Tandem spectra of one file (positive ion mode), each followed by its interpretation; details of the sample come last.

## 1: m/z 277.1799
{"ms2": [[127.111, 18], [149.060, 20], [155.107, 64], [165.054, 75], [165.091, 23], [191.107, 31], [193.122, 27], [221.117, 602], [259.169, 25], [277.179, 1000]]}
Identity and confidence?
Composition C17H25O3+; not identified further. Retention 10.2 min.
Assigned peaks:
  155.107: C9H15O2+
  165.054: C9H9O3+
  191.107: C12H15O2+
  193.122: C12H17O2+
  221.117: C13H17O3+
  259.169: C17H23O2+
  277.179: precursor

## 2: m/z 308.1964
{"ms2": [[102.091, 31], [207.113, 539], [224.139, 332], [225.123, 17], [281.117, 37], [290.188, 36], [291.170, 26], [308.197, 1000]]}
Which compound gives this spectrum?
C16H26N3O3+; most likely C16H25N3O3 as [M+H]+. No structure assigned. Retention 10.5 min.
Assigned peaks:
  102.091: C5H12NO+
  207.113: C11H15N2O2+
  224.139: C11H18N3O2+
  291.170: C16H23N2O3+
  308.197: precursor

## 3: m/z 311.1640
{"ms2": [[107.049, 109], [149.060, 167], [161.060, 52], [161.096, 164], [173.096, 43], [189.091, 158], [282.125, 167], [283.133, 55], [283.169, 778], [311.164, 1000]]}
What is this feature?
Composition C20H23O3+; not identified further. Retention 10.8 min.
Assigned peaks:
  107.049: C7H7O+
  149.060: C9H9O2+
  161.060: C10H9O2+
  161.096: C11H13O+
  173.096: C12H13O+
  189.091: C12H13O2+
  282.125: C18H18O3+•
  283.133: C18H19O3+
  283.169: C19H23O2+
  311.164: precursor

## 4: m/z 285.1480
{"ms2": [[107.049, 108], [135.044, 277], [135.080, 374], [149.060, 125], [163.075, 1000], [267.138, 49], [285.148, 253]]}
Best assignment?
Composition C18H21O3+; not identified further. Retention 11.0 min.
Assigned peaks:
  107.049: C7H7O+
  135.044: C8H7O2+
  135.080: C9H11O+
  149.060: C9H9O2+
  163.075: C10H11O2+
  267.138: C18H19O2+
  285.148: precursor

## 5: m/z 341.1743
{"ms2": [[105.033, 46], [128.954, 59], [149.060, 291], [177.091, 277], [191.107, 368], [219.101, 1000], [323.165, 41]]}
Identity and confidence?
Composition C21H25O4+; not identified further. Retention 11.3 min.
Assigned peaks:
  105.033: C7H5O+
  149.060: C9H9O2+
  177.091: C11H13O2+
  191.107: C12H15O2+
  219.101: C13H15O3+
  323.165: C21H23O3+

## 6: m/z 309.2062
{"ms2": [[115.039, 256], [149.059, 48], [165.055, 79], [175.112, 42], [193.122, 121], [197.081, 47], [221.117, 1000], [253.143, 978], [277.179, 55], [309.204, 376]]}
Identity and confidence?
Composition C18H29O4+; not identified further. Retention 11.6 min.
Assigned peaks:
  115.039: C5H7O3+
  149.059: C9H9O2+
  165.055: C9H9O3+
  175.112: C12H15O+
  193.122: C12H17O2+
  197.081: C10H13O4+
  221.117: C13H17O3+
  253.143: C14H21O4+
  277.179: C17H25O3+
  309.204: precursor

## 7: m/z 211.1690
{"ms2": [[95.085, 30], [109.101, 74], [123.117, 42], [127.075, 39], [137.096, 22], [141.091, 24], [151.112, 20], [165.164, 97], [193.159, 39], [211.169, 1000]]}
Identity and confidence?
C13H23O2+; most likely C13H22O2 as [M+H]+. No structure assigned. Retention 11.8 min.
Assigned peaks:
  95.085: C7H11+
  109.101: C8H13+
  123.117: C9H15+
  127.075: C7H11O2+
  137.096: C9H13O+
  141.091: C8H13O2+
  151.112: C10H15O+
  165.164: C12H21+
  193.159: C13H21O+
  211.169: precursor
Possible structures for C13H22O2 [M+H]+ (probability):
  17% 2-heptyl-3,4-dimethyl-2H-furan-5-one, CCCCCCCC1OC(=O)C(C)=C1C
  4% 5-methyl-3-(5-methylheptyl)furan-2(5H)-one, CCC(C)CCCCC1=CC(C)OC1=O
  3% 3-nonylideneoxolan-2-one, CCCCCCCCC=C1CCOC1=O
  76% none of these

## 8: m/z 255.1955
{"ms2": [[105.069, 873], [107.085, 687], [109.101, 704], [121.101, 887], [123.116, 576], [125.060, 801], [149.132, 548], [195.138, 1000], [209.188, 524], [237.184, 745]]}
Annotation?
Composition C15H27O3+; not identified further. Retention 12.1 min.
Assigned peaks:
  105.069: C8H9+
  107.085: C8H11+
  109.101: C8H13+
  121.101: C9H13+
  123.116: C9H15+
  125.060: C7H9O2+
  149.132: C11H17+
  195.138: C12H19O2+
  237.184: C15H25O2+

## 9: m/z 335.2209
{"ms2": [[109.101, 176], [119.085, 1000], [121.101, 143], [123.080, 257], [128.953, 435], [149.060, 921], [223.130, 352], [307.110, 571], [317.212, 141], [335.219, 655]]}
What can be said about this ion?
Composition C20H31O4+; not identified further. Retention 12.2 min.
Assigned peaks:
  109.101: C8H13+
  119.085: C9H11+
  121.101: C9H13+
  123.080: C8H11O+
  149.060: C9H9O2+
  317.212: C20H29O3+
  335.219: precursor

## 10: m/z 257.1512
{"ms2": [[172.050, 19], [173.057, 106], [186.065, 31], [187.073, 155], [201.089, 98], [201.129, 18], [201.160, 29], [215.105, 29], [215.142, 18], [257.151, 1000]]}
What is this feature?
C15H22NaO2+; most likely C15H22O2 as [M+Na]+. No structure assigned. This ion alone may not settle the call. Retention 12.4 min.
Assigned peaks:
  172.050: C9H9NaO2+•
  173.057: C9H10NaO2+
  186.065: C10H11NaO2+•
  187.073: C10H12NaO2+
  201.089: C11H14NaO2+
  215.105: C12H16NaO2+
  215.142: C15H19O+
  257.151: precursor

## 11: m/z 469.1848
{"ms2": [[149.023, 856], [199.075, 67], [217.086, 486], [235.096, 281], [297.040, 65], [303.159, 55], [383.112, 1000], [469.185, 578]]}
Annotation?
Best ion formula, uncertain: C26H29O8+. Retention 12.8 min.
Assigned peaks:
  149.023: C8H5O3+
  199.075: C13H11O2+
  217.086: C13H13O3+
  235.096: C13H15O4+
  297.040: C16H9O6+
  303.159: C18H23O4+
  383.112: C21H19O7+
  469.185: precursor

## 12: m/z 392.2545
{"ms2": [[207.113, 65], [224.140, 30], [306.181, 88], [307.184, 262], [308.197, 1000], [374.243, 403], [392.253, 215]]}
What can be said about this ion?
C21H34N3O4+; most likely C21H33N3O4 as [M+H]+. No structure assigned. Retention 13.0 min.
Assigned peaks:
  207.113: C11H15N2O2+
  306.181: C16H24N3O3+
  308.197: C16H26N3O3+
  374.243: C21H32N3O3+
  392.253: precursor
Possible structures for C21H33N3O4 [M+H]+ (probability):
  4% CC(C)(C)C(=O)Nc1cc(NC(=O)C(C)(C)C)c(O)c(NC(=O)C(C)(C)C)c1 (in silico)
  4% CC(C)CC(=O)Nc1cc(NC(=O)CC(C)C)c(O)c(NC(=O)CC(C)C)c1 (in silico)
  3% CCCCC(=O)Nc1cc(NC(=O)CCCC)c(O)c(NC(=O)CCCC)c1 (in silico)
  89% none of these

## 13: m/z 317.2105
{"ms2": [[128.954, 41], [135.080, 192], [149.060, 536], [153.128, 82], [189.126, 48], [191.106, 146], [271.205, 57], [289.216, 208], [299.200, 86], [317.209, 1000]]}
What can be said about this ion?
Composition C20H29O3+; not identified further. Retention 13.0 min.
Assigned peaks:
  135.080: C9H11O+
  149.060: C9H9O2+
  153.128: C10H17O+
  189.126: C13H17O+
  191.106: C12H15O2+
  271.205: C19H27O+
  289.216: C19H29O2+
  299.200: C20H27O2+
  317.209: precursor

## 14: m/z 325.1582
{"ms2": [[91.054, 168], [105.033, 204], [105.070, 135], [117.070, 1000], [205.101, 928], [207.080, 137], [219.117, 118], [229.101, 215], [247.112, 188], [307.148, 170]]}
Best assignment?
Composition C24H21O+; not identified further. Retention 13.4 min.
Assigned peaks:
  91.054: C7H7+
  105.033: C7H5O+
  105.070: C8H9+
  117.070: C9H9+
  205.101: C16H13+
  207.080: C15H11O+
  219.117: C17H15+
  229.101: C18H13+
  247.112: C18H15O+
  307.148: C24H19+

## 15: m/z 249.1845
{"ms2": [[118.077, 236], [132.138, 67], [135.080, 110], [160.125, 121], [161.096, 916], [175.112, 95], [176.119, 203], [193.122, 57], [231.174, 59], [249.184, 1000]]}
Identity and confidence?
Composition C16H25O2+; not identified further. Retention 13.4 min.
Assigned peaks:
  118.077: C9H10+•
  135.080: C9H11O+
  160.125: C12H16+•
  161.096: C11H13O+
  175.112: C12H15O+
  176.119: C12H16O+•
  193.122: C12H17O2+
  231.174: C16H23O+
  249.184: precursor

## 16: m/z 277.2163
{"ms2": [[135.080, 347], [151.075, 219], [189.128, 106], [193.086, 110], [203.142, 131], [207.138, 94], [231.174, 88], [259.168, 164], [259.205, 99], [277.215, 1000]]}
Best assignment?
Composition C18H29O2+; not identified further. Retention 13.5 min.
Assigned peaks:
  135.080: C9H11O+
  151.075: C9H11O2+
  189.128: C13H17O+
  203.142: C14H19O+
  207.138: C13H19O2+
  231.174: C16H23O+
  259.205: C18H27O+
  277.215: precursor

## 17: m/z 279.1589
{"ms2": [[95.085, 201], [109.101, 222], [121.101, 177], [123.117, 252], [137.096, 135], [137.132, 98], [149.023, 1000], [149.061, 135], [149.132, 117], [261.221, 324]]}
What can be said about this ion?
C16H23O4+; most likely C16H22O4 as [M+H]+. No structure assigned. Retention 13.6 min.
Assigned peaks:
  95.085: C7H11+
  109.101: C8H13+
  121.101: C9H13+
  123.117: C9H15+
  137.096: C9H13O+
  137.132: C10H17+
  149.023: C8H5O3+
  149.132: C11H17+
Possible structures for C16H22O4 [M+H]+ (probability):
  30% Dibutyl phthalate, CCCCOC(=O)c1ccccc1C(=O)OCCCC
  5% Diisobutyl phthalate, CC(C)COC(=O)c1ccccc1C(=O)OCC(C)C
  65% none of these

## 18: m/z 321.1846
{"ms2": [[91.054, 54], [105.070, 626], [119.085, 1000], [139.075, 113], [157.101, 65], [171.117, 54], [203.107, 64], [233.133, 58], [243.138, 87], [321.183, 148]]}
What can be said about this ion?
Composition C22H25O2+; not identified further. Retention 13.9 min.
Assigned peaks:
  91.054: C7H7+
  105.070: C8H9+
  119.085: C9H11+
  139.075: C8H11O2+
  157.101: C12H13+
  171.117: C13H15+
  203.107: C13H15O2+
  233.133: C18H17+
  243.138: C16H19O2+
  321.183: precursor

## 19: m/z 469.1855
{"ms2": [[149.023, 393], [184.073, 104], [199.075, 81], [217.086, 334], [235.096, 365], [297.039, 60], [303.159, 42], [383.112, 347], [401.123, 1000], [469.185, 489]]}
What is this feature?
Best ion formula, uncertain: C26H29O8+. Retention 14.0 min.
Assigned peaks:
  149.023: C8H5O3+
  184.073: C9H12O4+•
  199.075: C13H11O2+
  217.086: C13H13O3+
  235.096: C13H15O4+
  297.039: C16H9O6+
  303.159: C18H23O4+
  383.112: C21H19O7+
  401.123: C21H21O8+
  469.185: precursor

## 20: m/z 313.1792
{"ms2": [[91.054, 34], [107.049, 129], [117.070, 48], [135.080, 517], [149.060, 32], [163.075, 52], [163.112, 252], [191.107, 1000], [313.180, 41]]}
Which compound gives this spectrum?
Composition C20H25O3+; not identified further. Retention 14.1 min.
Assigned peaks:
  107.049: C7H7O+
  117.070: C9H9+
  135.080: C9H11O+
  163.075: C10H11O2+
  163.112: C11H15O+
  191.107: C12H15O2+
  313.180: precursor

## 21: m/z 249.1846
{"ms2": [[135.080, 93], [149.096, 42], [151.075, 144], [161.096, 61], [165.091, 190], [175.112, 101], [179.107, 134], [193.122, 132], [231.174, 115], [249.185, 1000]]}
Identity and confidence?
C16H25O2+; most likely C16H24O2 as [M+H]+. No structure assigned. Likely class: Organooxygen compounds. Retention 14.3 min.
Assigned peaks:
  135.080: C9H11O+
  149.096: C10H13O+
  151.075: C9H11O2+
  161.096: C11H13O+
  165.091: C10H13O2+
  175.112: C12H15O+
  179.107: C11H15O2+
  193.122: C12H17O2+
  231.174: C16H23O+
  249.185: precursor

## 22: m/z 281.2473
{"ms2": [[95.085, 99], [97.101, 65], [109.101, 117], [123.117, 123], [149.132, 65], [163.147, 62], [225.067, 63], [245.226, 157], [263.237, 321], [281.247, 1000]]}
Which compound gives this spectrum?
Composition C18H33O2+; not identified further. Retention 14.6 min.
Assigned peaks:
  95.085: C7H11+
  97.101: C7H13+
  109.101: C8H13+
  123.117: C9H15+
  149.132: C11H17+
  163.147: C12H19+
  245.226: C18H29+
  263.237: C18H31O+
  281.247: precursor

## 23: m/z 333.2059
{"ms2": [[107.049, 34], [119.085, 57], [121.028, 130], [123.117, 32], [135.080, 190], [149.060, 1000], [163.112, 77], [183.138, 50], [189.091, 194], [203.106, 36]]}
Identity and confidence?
Composition C20H29O4+; not identified further. Retention 14.7 min.
Assigned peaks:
  119.085: C9H11+
  121.028: C7H5O2+
  135.080: C9H11O+
  149.060: C9H9O2+
  163.112: C11H15O+
  183.138: C11H19O2+
  189.091: C12H13O2+

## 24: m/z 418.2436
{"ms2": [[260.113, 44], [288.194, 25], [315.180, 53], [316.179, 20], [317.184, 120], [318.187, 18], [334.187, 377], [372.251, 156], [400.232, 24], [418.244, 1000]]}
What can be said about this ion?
C21H32N5O4+; most likely C21H31N5O4 as [M+H]+. No structure assigned. Retention 14.8 min.
Assigned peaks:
  260.113: C12H14N5O2+
  315.180: C17H23N4O2+
  317.184: C16H23N5O2+•
  334.187: C16H24N5O3+
  418.244: precursor

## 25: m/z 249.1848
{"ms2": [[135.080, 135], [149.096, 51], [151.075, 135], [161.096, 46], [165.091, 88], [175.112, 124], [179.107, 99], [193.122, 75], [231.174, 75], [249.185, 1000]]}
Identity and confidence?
C16H25O2+; most likely C16H24O2 as [M+H]+. No structure assigned. Retention 15.4 min.
Assigned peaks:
  135.080: C9H11O+
  149.096: C10H13O+
  151.075: C9H11O2+
  161.096: C11H13O+
  165.091: C10H13O2+
  175.112: C12H15O+
  179.107: C11H15O2+
  193.122: C12H17O2+
  231.174: C16H23O+
  249.185: precursor

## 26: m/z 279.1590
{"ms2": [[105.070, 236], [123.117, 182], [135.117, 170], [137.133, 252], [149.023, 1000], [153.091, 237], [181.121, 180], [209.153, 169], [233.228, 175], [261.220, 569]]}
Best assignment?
C16H23O4+; most likely C16H22O4 as [M+H]+. No structure assigned. Retention 15.8 min.
Assigned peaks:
  105.070: C8H9+
  123.117: C9H15+
  135.117: C10H15+
  137.133: C10H17+
  149.023: C8H5O3+
  153.091: C9H13O2+
  181.121: C11H17O2+
  209.153: C13H21O2+
Possible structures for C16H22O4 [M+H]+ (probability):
  17% Dibutyl phthalate, CCCCOC(=O)c1ccccc1C(=O)OCCCC
  4% Diisobutyl phthalate, CC(C)COC(=O)c1ccccc1C(=O)OCC(C)C
  79% none of these

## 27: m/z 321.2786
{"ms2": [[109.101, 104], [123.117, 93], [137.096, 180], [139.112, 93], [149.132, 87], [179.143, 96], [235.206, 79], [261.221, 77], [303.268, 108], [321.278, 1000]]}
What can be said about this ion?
C21H37O2+; most likely C21H36O2 as [M+H]+. No structure assigned. Retention 15.9 min.
Assigned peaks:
  109.101: C8H13+
  123.117: C9H15+
  137.096: C9H13O+
  139.112: C9H15O+
  149.132: C11H17+
  179.143: C12H19O+
  235.206: C16H27O+
  261.221: C18H29O+
  303.268: C21H35O+
  321.278: precursor

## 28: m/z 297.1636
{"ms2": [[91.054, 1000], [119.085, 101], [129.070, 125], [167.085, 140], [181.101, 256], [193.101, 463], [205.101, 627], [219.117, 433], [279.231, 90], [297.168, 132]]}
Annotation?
Composition C23H21+; not identified further. Retention 16.2 min.
Assigned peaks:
  91.054: C7H7+
  119.085: C9H11+
  129.070: C10H9+
  167.085: C13H11+
  181.101: C14H13+
  193.101: C15H13+
  205.101: C16H13+
  219.117: C17H15+

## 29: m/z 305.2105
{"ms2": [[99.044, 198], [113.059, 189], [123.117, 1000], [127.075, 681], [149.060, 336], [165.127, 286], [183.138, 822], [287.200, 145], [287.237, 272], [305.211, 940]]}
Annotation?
Composition C19H29O3+; not identified further. Retention 16.8 min.
Assigned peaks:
  99.044: C5H7O2+
  113.059: C6H9O2+
  123.117: C9H15+
  127.075: C7H11O2+
  149.060: C9H9O2+
  165.127: C11H17O+
  183.138: C11H19O2+
  287.200: C19H27O2+
  305.211: precursor

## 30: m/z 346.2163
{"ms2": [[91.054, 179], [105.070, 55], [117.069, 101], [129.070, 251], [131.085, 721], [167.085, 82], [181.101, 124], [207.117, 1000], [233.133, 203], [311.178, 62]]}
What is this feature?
Best ion formula, uncertain: C24H28NO+. Retention 16.8 min.
Assigned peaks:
  91.054: C7H7+
  105.070: C8H9+
  117.069: C9H9+
  129.070: C10H9+
  131.085: C10H11+
  167.085: C13H11+
  181.101: C14H13+
  207.117: C16H15+
  233.133: C18H17+
  311.178: C24H23+

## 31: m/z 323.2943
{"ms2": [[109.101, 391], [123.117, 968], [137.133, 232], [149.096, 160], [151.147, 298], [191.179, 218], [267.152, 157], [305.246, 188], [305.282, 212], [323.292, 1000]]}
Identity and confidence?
Composition C21H39O2+; not identified further. Retention 18.3 min.
Assigned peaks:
  109.101: C8H13+
  123.117: C9H15+
  137.133: C10H17+
  149.096: C10H13O+
  151.147: C11H19+
  191.179: C14H23+
  323.292: precursor

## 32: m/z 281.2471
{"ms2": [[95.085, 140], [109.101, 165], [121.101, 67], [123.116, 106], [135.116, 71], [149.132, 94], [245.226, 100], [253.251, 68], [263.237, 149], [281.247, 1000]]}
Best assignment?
Composition C18H33O2+; not identified further. Retention 18.4 min.
Assigned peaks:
  95.085: C7H11+
  109.101: C8H13+
  121.101: C9H13+
  123.116: C9H15+
  135.116: C10H15+
  149.132: C11H17+
  245.226: C18H29+
  253.251: C17H33O+
  263.237: C18H31O+
  281.247: precursor

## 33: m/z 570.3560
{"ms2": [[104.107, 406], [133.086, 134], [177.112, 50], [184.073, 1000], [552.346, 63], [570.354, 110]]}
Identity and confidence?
lysophosphatidylcholine; LPC 22:5; C30H52NO7P; [M+H]+. Double-bond position and branching are not determined. Retention 18.4 min.
Assigned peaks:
  104.107: C5H14NO+
  184.073: C5H15NO4P+
  552.346: C30H51NO6P+
  570.354: precursor

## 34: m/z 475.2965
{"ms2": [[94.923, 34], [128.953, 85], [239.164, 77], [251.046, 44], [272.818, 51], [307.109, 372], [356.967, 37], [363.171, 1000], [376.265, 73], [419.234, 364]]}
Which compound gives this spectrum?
C28H44O4P+; most likely C28H43O4P as [M+H]+. No structure assigned. Retention 18.5 min.
Assigned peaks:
  251.046: C12H12O4P+
  307.109: C16H20O4P+
  363.171: C20H28O4P+
  419.234: C24H36O4P+
Possible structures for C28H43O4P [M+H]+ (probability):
  34% bis(2,4-ditert-butylphenyl) hydrogen phosphate, CC(C)(C)c1ccc(OP(=O)(O)Oc2ccc(C(C)(C)C)cc2C(C)(C)C)c(C(C)(C)C)c1
  66% none of these

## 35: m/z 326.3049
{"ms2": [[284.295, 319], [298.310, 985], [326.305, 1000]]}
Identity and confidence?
Composition C20H40NO2+; not identified further. Retention 18.8 min.
Assigned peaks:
  284.295: C18H38NO+
  298.310: C19H40NO+
  326.305: precursor

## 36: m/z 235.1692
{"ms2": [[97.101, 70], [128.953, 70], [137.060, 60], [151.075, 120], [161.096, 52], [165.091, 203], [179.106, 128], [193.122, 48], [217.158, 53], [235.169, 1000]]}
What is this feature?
Composition C15H23O2+; not identified further. Retention 19.1 min.
Assigned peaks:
  97.101: C7H13+
  137.060: C8H9O2+
  151.075: C9H11O2+
  161.096: C11H13O+
  165.091: C10H13O2+
  179.106: C11H15O2+
  193.122: C12H17O2+
  217.158: C15H21O+
  235.169: precursor

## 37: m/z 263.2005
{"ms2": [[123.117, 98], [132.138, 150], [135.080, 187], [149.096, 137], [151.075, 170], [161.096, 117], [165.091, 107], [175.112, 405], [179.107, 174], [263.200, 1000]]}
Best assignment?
Composition C17H27O2+; not identified further. Retention 19.7 min.
Assigned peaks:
  123.117: C9H15+
  135.080: C9H11O+
  149.096: C10H13O+
  151.075: C9H11O2+
  161.096: C11H13O+
  165.091: C10H13O2+
  175.112: C12H15O+
  179.107: C11H15O2+
  263.200: precursor

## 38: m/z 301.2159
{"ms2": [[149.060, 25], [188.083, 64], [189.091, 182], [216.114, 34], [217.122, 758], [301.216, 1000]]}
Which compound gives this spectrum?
Composition C20H29O2+; not identified further. Retention 19.7 min.
Assigned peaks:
  189.091: C12H13O2+
  217.122: C14H17O2+
  301.216: precursor

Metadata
Source: Homo sapiens
MS platform: LTQ Orbitrap Velos
Sample metadata: method: lipidomics LC-MS/MS, positive mode, HSS T3, LTQ Orbitrap Velos; treatment: mock infection (no virus); material: primary lung fibroblasts; time: 0 h
Study: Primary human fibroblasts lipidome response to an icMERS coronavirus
